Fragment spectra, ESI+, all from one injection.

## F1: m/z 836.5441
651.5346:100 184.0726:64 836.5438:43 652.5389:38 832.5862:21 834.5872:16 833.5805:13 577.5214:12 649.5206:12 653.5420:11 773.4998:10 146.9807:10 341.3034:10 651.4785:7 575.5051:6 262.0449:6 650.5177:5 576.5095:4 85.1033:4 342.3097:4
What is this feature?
Likely formula C46H78NO10P ([M+H]+, ion C46H79NO10P+). (p = 0.95). Elutes at 540 s.
Annotated peaks: 184.0726 = C5H15NO4P+; 262.0449 = C9H13NO6P+; 341.3034 = C21H41O3+; 836.5438 = C46H79NO10P+ (precursor)

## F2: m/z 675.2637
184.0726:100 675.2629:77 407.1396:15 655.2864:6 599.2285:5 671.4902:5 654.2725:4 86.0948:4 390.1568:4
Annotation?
No confident match or formula. Elutes at 541 s.

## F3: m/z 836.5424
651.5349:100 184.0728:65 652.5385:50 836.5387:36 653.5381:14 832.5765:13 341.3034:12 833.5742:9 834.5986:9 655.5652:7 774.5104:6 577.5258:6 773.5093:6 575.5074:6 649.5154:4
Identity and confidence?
Likely formula C46H78NO10P ([M+H]+, ion C46H79NO10P+). (p = 0.95). Elutes at 542 s.
Annotated peaks: 184.0728 = C5H15NO4P+; 341.3034 = C21H41O3+; 652.5385 = C39H75NO4P+ (C7H4O6 lost); 655.5652 = C43H75O4+ (C3H4NO6P lost); 773.5093 = C45H74O8P+ (CH5NO2 lost); 836.5387 = C46H79NO10P+ (precursor)

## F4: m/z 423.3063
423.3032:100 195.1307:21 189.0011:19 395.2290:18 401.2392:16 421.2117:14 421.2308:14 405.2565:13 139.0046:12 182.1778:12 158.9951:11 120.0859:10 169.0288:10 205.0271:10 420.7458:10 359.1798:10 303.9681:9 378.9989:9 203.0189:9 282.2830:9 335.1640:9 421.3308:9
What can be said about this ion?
Unassigned. Elutes at 547 s.

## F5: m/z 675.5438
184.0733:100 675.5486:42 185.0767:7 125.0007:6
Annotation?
Level 3: SM 32:1;O2 | C37H75N2O6P | [M+H]+. Sum composition; the individual chains are not resolved. Elutes at 547 s.
Annotated peaks: 184.0733 = C5H15NO4P+; 675.5486 = C37H76N2O6P+ (precursor)

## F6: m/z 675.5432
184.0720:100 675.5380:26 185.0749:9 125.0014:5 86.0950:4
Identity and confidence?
sphingomyelin; SM 32:1;O2; C37H75N2O6P; [M+H]+. Elutes at 548 s.
Annotated peaks: 86.0950 = C5H12N+; 184.0720 = C5H15NO4P+; 675.5380 = C37H76N2O6P+ (precursor)

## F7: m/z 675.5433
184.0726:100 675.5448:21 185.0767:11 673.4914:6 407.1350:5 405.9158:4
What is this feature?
Lipid: SM 32:1;O2 (C37H75N2O6P, [M+H]+). Elutes at 549 s.
Annotated peaks: 184.0726 = C5H15NO4P+; 675.5448 = C37H76N2O6P+ (precursor)

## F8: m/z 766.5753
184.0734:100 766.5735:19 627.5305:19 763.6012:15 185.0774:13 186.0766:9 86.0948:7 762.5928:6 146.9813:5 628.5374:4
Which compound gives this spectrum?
Ion formula C44H81NO7P+; adduct and structure open. (p = 0.99). Elutes at 551 s.
Annotated peaks: 86.0948 = C5H12N+; 184.0734 = C5H15NO4P+; 627.5305 = C41H71O4+ (C3H10NO3P lost); 628.5374 = C37H75NO4P+ (C7H6O3 lost); 766.5735 = C44H81NO7P+ (precursor)

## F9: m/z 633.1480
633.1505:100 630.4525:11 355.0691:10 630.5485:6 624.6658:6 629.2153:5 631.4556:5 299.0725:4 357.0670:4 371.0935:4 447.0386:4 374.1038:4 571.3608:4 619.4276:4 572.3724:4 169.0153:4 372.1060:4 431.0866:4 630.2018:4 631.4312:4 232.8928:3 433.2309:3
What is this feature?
No confident match or formula. Elutes at 554 s.

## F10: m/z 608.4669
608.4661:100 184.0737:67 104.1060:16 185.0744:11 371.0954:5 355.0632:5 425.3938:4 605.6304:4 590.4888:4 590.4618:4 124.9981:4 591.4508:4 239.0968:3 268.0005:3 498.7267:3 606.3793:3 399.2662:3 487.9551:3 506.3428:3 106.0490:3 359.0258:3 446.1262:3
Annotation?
lysophosphatidylcholine; LPC 24:0; C32H66NO7P; [M+H]+. Elutes at 555 s.
Annotated peaks: 104.1060 = C5H14NO+; 106.0490 = C3H8NO3+; 124.9981 = C2H6O4P+; 608.4661 = C32H67NO7P+ (precursor)

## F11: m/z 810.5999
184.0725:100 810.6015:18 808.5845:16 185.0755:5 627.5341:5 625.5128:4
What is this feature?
Likely formula C46H84NO8P ([M+H]+, ion C46H85NO8P+). Likely class: Glycerophospholipids. (p = 0.96). Elutes at 558 s.
Annotated peaks: 184.0725 = C5H15NO4P+; 627.5341 = C41H71O4+ (C5H14NO4P lost); 810.6015 = C46H85NO8P+ (precursor)

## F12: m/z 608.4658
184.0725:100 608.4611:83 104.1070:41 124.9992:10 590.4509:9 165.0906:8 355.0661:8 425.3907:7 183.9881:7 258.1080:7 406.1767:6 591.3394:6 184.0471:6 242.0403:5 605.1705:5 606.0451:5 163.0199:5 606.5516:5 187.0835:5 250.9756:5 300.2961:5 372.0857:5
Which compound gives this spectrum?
Fragments are those of a lysophosphatidylcholine. Mass fits LPC 24:0, C32H66NO7P, as [M+H]+. Branching and the place of the chain on the backbone are not determined. Elutes at 558 s.
Annotated peaks: 104.1070 = C5H14NO+; 124.9992 = C2H6O4P+; 165.0906 = C10H13O2+; 184.0725 = C5H15NO4P+; 242.0403 = C6H13NO7P+; 258.1080 = C8H21NO6P+; 590.4509 = C32H65NO6P+ (H2O lost); 608.4611 = C32H67NO7P+ (precursor)

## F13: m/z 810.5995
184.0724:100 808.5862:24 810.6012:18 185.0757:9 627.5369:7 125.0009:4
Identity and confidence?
Likely formula C46H84NO8P ([M+H]+, ion C46H85NO8P+). (p = 0.93). Elutes at 559 s.
Annotated peaks: 184.0724 = C5H15NO4P+; 810.6012 = C46H85NO8P+ (precursor)

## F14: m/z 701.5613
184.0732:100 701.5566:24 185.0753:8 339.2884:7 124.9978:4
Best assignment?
sphingomyelin; SM 34:2;O2; C39H77N2O6P; [M+H]+. Elutes at 559 s.
Annotated peaks: 124.9978 = C4HN2O3+; 184.0732 = C5H15NO4P+; 339.2884 = C21H39O3+; 701.5566 = C39H78N2O6P+ (precursor)

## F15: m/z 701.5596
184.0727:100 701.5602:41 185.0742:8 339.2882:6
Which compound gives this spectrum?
sphingomyelin; SM 34:2;O2; C39H77N2O6P; [M+H]+. Sum composition; the individual chains are not resolved. Elutes at 560 s.
Annotated peaks: 184.0727 = C5H15NO4P+; 339.2882 = C21H39O3+; 701.5602 = C39H78N2O6P+ (precursor)

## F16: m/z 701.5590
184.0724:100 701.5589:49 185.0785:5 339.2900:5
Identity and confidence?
sphingomyelin; SM 34:2;O2; C39H77N2O6P; [M+H]+. Sum composition; the individual chains are not resolved. Elutes at 561 s.
Annotated peaks: 184.0724 = C5H15NO4P+; 701.5589 = C39H78N2O6P+ (precursor)

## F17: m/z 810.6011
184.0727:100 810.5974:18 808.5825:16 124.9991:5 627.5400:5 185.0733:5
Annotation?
Likely formula C46H84NO8P ([M+H]+, ion C46H85NO8P+). (p = 0.93). Elutes at 564 s.
Annotated peaks: 124.9991 = C2H6O4P+; 184.0727 = C5H15NO4P+; 810.5974 = C46H85NO8P+ (precursor)

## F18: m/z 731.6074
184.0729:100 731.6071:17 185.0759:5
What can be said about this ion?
Fragments are those of a sphingomyelin. Mass fits SM 36:1;O2, C41H83N2O6P, as [M+H]+. Only the total of carbons and double bonds is known. Elutes at 567 s.
Annotated peaks: 184.0729 = C5H15NO4P+; 731.6071 = C41H84N2O6P+ (precursor)

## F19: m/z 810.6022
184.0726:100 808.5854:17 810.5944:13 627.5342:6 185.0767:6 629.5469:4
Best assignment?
Likely formula C46H84NO8P ([M+H]+, ion C46H85NO8P+). Likely class: Glycerophospholipids. (p = 0.94). Elutes at 569 s.
Annotated peaks: 184.0726 = C5H15NO4P+; 627.5342 = C41H71O4+ (C5H14NO4P lost); 629.5469 = C41H73O4+ (C5H12NO4P lost); 810.5944 = C46H85NO8P+ (precursor)

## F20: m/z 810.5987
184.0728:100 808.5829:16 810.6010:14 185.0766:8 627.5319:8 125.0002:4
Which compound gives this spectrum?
Likely formula C46H84NO8P ([M+H]+, ion C46H85NO8P+). Likely class: Glycerophospholipids. (p = 0.96). Elutes at 570 s.
Annotated peaks: 125.0002 = C2H6O4P+; 184.0728 = C5H15NO4P+; 627.5319 = C41H71O4+ (C5H14NO4P lost); 810.6010 = C46H85NO8P+ (precursor)

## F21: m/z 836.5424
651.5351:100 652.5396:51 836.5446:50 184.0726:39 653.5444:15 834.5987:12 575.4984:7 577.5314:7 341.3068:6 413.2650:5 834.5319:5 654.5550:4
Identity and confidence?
Level 3: PS 40:6 | C46H78NO10P | [M+H]+. Sum composition; the individual chains are not resolved. Elutes at 575 s.
Annotated peaks: 575.4984 = C37H67O4+; 652.5396 = C39H75NO4P+ (C7H4O6 lost); 836.5446 = C46H79NO10P+ (precursor)

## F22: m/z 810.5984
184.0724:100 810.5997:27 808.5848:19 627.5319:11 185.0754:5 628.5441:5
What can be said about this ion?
Likely formula C46H84NO8P ([M+H]+, ion C46H85NO8P+). (p = 0.93). Elutes at 582 s.
Annotated peaks: 184.0724 = C5H15NO4P+; 627.5319 = C41H71O4+ (C5H14NO4P lost); 810.5997 = C46H85NO8P+ (precursor)

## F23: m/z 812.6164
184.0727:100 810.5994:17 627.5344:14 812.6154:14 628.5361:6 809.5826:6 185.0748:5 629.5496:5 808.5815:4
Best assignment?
Likely formula C46H86NO8P ([M+H]+, ion C46H87NO8P+). (p = 0.96). Elutes at 590 s.
Annotated peaks: 184.0727 = C5H15NO4P+; 627.5344 = C41H71O4+ (C5H16NO4P lost); 629.5496 = C41H73O4+ (C5H14NO4P lost); 812.6154 = C46H87NO8P+ (precursor)

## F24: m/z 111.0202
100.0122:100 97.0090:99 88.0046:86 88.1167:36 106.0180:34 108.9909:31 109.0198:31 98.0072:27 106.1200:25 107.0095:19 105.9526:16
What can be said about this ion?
Unassigned. Elutes at 593 s.

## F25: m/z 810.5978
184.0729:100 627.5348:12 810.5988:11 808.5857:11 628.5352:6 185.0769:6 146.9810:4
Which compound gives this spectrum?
Likely formula C46H84NO8P ([M+H]+, ion C46H85NO8P+). (p = 0.95). Elutes at 594 s.
Annotated peaks: 184.0729 = C5H15NO4P+; 627.5348 = C41H71O4+ (C5H14NO4P lost); 810.5988 = C46H85NO8P+ (precursor)

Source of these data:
Sample origin: Mus musculus
MS platform: Bruker impact HD (Q-TOF)
Study design: Maternal and fetal metabolites of pregnant mice at embryonic day 16.5 were profiled by LC-MS.
Time: embryonic day 16.5
Data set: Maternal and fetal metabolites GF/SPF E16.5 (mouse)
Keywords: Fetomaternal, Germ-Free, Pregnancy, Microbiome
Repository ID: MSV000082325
